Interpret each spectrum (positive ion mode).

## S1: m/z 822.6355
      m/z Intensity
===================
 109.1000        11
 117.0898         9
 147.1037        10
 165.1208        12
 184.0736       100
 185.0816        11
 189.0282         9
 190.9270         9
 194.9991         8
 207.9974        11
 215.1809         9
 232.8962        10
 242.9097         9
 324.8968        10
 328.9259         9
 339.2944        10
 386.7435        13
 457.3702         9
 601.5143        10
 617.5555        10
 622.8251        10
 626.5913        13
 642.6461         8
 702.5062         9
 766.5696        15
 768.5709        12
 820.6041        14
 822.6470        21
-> [M+H]+ of PC O-40:5, C48H88NO7P (rule-based lipid annotation). Only the total of carbons and double bonds is known. Retention 565 s.
Annotated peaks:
- m/z 766.5696 C44H81NO7P+ loss of C4H8
- m/z 457.3702 C30H49O3+
- m/z 215.1809 C16H23+
- m/z 185.0816 C9H13O4+
- m/z 117.0898 C6H13O2+
- m/z 109.1000 C8H13+

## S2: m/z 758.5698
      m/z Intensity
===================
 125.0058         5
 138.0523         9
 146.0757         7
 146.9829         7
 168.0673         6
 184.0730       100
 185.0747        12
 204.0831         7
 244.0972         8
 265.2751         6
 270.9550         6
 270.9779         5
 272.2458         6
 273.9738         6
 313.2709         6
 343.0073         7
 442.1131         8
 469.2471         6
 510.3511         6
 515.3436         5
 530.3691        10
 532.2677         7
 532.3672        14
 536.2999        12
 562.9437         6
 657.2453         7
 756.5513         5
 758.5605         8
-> [M+H]+ of PC 34:2, C42H80NO8P. Retention 461 s.
Annotated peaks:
- m/z 758.5605 C42H81NO8P+ precursor
- m/z 244.0972 C14H14NO3+

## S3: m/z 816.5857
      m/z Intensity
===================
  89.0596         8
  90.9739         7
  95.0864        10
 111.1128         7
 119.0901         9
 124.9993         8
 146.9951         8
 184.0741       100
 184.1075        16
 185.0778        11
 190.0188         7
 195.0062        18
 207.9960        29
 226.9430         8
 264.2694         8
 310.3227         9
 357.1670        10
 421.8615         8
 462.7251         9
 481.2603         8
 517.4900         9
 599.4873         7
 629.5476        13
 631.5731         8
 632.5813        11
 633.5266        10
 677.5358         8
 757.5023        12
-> [M+H]+ of PC O-40:8, C48H82NO7P (rule-based lipid annotation). Retention 568 s.
Annotated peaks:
- m/z 629.5476 C41H73O4+ loss of C7H10NO3P
- m/z 264.2694 C18H34N+
- m/z 195.0062 C5H8O6P+
- m/z 124.9993 C2H6O4P+
- m/z 95.0864 C7H11+

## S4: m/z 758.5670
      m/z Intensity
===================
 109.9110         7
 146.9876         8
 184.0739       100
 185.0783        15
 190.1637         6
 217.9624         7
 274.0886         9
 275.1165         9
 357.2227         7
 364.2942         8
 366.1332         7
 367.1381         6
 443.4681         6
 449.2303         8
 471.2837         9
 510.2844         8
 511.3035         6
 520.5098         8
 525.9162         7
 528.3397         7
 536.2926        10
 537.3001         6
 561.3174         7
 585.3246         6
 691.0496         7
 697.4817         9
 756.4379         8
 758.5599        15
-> Level 3: PC 34:2 | C42H80NO8P | [M+H]+. Retention 459 s.
Annotated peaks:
- m/z 520.5098 C34H66NO2+
- m/z 449.2303 C21H38O8P+
- m/z 357.2227 C26H29O+

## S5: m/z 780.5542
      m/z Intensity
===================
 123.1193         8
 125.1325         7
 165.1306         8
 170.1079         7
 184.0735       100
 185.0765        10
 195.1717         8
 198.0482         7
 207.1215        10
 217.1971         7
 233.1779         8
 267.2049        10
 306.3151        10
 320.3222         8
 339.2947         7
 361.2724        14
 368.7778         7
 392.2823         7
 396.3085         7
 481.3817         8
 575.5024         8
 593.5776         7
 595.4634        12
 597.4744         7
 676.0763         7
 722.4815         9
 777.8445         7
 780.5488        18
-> Lipid: PC 36:5 (C44H78NO8P, [M+H]+). Retention 572 s.
Annotated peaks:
- m/z 780.5488 C44H79NO8P+ precursor
- m/z 595.4634 C38H61NO4+•
- m/z 575.5024 C37H67O4+
- m/z 481.3817 C29H54O3P+
- m/z 396.3085 C23H42NO4+
- m/z 361.2724 C23H37O3+
- m/z 306.3151 C21H40N+
- m/z 207.1215 C9H19O5+
- m/z 125.1325 C9H17+

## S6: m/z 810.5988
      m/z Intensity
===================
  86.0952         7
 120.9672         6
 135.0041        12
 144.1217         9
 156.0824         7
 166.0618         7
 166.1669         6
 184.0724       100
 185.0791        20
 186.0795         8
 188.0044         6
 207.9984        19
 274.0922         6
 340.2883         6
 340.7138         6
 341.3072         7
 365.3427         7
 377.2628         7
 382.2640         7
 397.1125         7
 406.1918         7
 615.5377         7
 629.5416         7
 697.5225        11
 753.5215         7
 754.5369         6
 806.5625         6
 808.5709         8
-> phosphatidylcholine; PC 38:4; C46H84NO8P; [M+H]+. Only the total of carbons and double bonds is known. Retention 486 s.
Annotated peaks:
- m/z 754.5369 C42H77NO8P+ loss of C4H8
- m/z 365.3427 C24H45O2+
- m/z 166.0618 C5H13NO3P+

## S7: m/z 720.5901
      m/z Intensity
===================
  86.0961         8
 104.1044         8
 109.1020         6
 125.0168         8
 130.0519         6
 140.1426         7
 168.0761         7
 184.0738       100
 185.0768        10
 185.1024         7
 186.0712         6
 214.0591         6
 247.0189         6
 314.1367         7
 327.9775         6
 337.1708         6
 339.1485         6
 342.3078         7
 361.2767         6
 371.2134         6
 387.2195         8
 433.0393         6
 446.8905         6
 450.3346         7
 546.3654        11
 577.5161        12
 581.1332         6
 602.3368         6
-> Level 3: PC O-32:0 | C40H82NO7P | [M+H]+. Only the total of carbons and double bonds is known. Retention 444 s.
Annotated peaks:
- m/z 577.5161 C37H69O4+ loss of C3H14NO3P
- m/z 450.3346 C23H49NO5P+
- m/z 140.1426 C9H18N+
- m/z 109.1020 C8H13+
- m/z 86.0961 C5H12N+

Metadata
Species: Homo sapiens
MS platform: maXis
Sample: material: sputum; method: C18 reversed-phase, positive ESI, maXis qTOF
Title: Cross Sectional CF Sputum Samples
